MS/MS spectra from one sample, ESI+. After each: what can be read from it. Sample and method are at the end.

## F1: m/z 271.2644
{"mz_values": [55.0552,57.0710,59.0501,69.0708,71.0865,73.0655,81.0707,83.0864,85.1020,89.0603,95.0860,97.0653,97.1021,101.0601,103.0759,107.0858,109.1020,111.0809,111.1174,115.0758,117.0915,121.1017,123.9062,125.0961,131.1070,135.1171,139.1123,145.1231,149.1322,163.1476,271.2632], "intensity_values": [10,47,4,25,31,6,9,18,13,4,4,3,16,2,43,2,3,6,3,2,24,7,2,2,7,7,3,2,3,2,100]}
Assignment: Fragment formulas: 103.0759 C5H11O2+, 57.0710 C4H9+. Ion C17H35O2+, likely [M+H]+ of C17H34O2; structure open. (p = 0.99). Observed at 40.2 min.
Possible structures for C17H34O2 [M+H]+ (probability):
- Methyl hexadecanoate, CCCCCCCCCCCCCCCC(=O)OC 0.38
- other 0.62

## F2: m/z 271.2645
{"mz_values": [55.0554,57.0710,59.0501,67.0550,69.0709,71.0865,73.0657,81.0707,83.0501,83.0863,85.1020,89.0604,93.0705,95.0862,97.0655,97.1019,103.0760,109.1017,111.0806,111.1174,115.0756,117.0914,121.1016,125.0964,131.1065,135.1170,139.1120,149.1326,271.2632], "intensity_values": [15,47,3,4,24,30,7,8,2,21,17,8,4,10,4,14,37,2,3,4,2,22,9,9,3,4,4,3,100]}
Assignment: Assigned ions: 117.0914 C6H13O2+, 103.0760 C5H11O2+, 83.0863 C6H11+, 71.0865 C5H11+, 69.0709 C5H9+, 57.0710 C4H9+. Ion C17H35O2+, likely [M+H]+ of C17H34O2; structure open. (p = 0.99). Observed at 40.3 min.
Possible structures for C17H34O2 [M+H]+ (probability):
- Methyl hexadecanoate, CCCCCCCCCCCCCCCC(=O)OC 0.38
- other 0.62

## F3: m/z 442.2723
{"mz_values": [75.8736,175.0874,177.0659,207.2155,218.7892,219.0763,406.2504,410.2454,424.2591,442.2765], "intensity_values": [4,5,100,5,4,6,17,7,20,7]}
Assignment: Ion formula C25H36N3O4+; adduct and structure open. This ion alone may not settle the call. (p = 0.90). Observed at 40.3 min.

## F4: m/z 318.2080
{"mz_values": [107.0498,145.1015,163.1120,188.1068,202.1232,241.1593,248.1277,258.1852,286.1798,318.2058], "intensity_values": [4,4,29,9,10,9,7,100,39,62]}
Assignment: Not annotated. Observed at 40.3 min.

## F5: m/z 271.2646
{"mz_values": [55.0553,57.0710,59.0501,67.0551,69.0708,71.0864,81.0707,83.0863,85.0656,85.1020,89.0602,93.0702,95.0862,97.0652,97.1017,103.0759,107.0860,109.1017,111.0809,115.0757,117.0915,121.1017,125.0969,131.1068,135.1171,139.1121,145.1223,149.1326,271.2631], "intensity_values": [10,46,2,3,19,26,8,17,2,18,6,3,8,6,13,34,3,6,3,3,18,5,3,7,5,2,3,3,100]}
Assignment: Peaks explained: 103.0759 C5H11O2+, 57.0710 C4H9+. Ion C17H35O2+, likely [M+H]+ of C17H34O2; structure open. Likely class: Fatty Acyls. (p = 0.99). Observed at 40.3 min.
Possible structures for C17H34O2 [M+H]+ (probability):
- Methyl hexadecanoate, CCCCCCCCCCCCCCCC(=O)OC 0.38
- other 0.62

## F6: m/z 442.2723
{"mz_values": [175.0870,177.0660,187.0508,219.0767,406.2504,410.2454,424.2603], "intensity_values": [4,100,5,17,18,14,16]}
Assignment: Ion formula C25H36N3O4+; adduct and structure open. This ion alone may not settle the call. (p = 0.91). Observed at 40.4 min.

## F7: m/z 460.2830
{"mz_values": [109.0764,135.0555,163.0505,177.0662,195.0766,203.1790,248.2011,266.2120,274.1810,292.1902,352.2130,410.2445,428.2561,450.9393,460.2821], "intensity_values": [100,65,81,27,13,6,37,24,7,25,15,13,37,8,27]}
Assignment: Fragment formulas: 428.2561 C24H34N3O4+, 352.2130 C19H30NO5+, 177.0662 C9H9N2O2+, 163.0505 C8H7N2O2+, 135.0555 C7H7N2O+, 109.0764 C6H9N2+. Ion formula C25H38N3O5+; adduct and structure open. (p = 0.96). Observed at 40.4 min.

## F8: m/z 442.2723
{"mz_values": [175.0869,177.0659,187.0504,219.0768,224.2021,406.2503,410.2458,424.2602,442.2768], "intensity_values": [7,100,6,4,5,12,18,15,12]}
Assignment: Ion formula C25H36N3O4+; adduct and structure open. This ion alone may not settle the call. (p = 0.93). Observed at 40.4 min.

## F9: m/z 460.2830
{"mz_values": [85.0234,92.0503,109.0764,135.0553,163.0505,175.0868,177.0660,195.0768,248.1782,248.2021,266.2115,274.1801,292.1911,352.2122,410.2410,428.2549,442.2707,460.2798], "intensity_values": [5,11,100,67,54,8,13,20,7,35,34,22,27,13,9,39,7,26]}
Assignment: Assigned ions: 135.0553 C7H7N2O+, 109.0764 C6H9N2+. Ion formula C25H38N3O5+; adduct and structure open. (p = 0.96). Observed at 40.4 min.

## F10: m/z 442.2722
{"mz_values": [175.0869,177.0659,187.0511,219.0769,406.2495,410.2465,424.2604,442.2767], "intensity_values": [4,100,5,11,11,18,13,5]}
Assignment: Ion formula C25H36N3O4+; adduct and structure open. This ion alone may not settle the call. (p = 0.93). Observed at 40.4 min.

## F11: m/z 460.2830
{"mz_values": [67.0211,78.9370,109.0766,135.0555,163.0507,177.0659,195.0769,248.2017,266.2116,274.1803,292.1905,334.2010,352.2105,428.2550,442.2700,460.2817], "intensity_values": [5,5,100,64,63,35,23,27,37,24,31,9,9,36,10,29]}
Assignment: Main product ions: 177.0659 C9H9N2O2+, 163.0507 C8H7N2O2+, 135.0555 C7H7N2O+, 109.0766 C6H9N2+. Ion formula C25H38N3O5+; adduct and structure open. (p = 0.96). Observed at 40.4 min.

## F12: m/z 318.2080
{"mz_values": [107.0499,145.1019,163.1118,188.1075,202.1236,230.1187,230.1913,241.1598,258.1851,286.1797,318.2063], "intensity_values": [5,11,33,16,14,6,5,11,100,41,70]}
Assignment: Unknown. Observed at 40.5 min.

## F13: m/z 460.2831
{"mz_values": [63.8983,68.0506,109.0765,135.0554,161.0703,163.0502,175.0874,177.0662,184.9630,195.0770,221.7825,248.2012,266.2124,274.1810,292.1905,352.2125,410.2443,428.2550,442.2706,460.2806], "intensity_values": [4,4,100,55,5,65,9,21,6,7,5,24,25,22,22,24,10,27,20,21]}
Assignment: Fragment formulas: 163.0502 C8H7N2O2+, 135.0554 C7H7N2O+, 109.0765 C6H9N2+. Ion formula C25H38N3O5+; adduct and structure open. (p = 0.96). Observed at 40.5 min.

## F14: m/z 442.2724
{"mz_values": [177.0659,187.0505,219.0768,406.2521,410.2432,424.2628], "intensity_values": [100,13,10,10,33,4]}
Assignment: Ion formula C25H36N3O4+; adduct and structure open. This ion alone may not settle the call. (p = 0.92). Observed at 40.5 min.

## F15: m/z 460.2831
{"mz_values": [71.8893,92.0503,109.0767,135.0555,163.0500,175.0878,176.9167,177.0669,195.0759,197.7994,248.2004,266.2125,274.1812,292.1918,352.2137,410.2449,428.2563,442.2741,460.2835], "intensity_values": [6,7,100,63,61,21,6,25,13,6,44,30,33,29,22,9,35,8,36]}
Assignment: Ion formula C25H38N3O5+; adduct and structure open. (p = 0.96). Observed at 40.5 min.

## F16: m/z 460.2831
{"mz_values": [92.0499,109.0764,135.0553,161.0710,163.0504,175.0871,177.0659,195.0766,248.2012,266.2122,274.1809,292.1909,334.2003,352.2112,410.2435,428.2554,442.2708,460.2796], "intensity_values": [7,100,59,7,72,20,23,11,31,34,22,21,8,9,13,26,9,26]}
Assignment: Peaks explained: 163.0504 C8H7N2O2+, 109.0764 C6H9N2+. Ion formula C25H38N3O5+; adduct and structure open. (p = 0.96). Observed at 40.5 min.

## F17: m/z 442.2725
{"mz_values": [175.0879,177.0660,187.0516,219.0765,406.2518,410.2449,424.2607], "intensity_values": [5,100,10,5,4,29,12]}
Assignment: Ion formula C25H36N3O4+; adduct and structure open. This ion alone may not settle the call. (p = 0.90). Observed at 40.5 min.

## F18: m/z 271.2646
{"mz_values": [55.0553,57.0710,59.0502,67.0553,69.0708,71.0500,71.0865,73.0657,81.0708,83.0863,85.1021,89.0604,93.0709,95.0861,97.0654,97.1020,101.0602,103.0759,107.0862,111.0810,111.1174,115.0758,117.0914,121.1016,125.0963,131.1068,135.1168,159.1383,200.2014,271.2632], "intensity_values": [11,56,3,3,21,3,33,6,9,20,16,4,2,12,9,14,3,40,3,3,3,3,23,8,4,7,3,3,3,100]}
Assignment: Main product ions: 103.0759 C5H11O2+, 71.0865 C5H11+, 57.0710 C4H9+. Ion C17H35O2+, likely [M+H]+ of C17H34O2; structure open. (p = 0.99). Observed at 40.5 min.
Possible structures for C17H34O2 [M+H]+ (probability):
- Methyl hexadecanoate, CCCCCCCCCCCCCCCC(=O)OC 0.38
- other 0.62

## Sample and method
Sample origin: Streptomyces coelicolor
Instrument: Diones UltiMate 3000
Preparation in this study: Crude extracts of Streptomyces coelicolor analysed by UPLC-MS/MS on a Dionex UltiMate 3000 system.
Study: Streptomyces data August 2019
Keywords: Streptomyces
MassIVE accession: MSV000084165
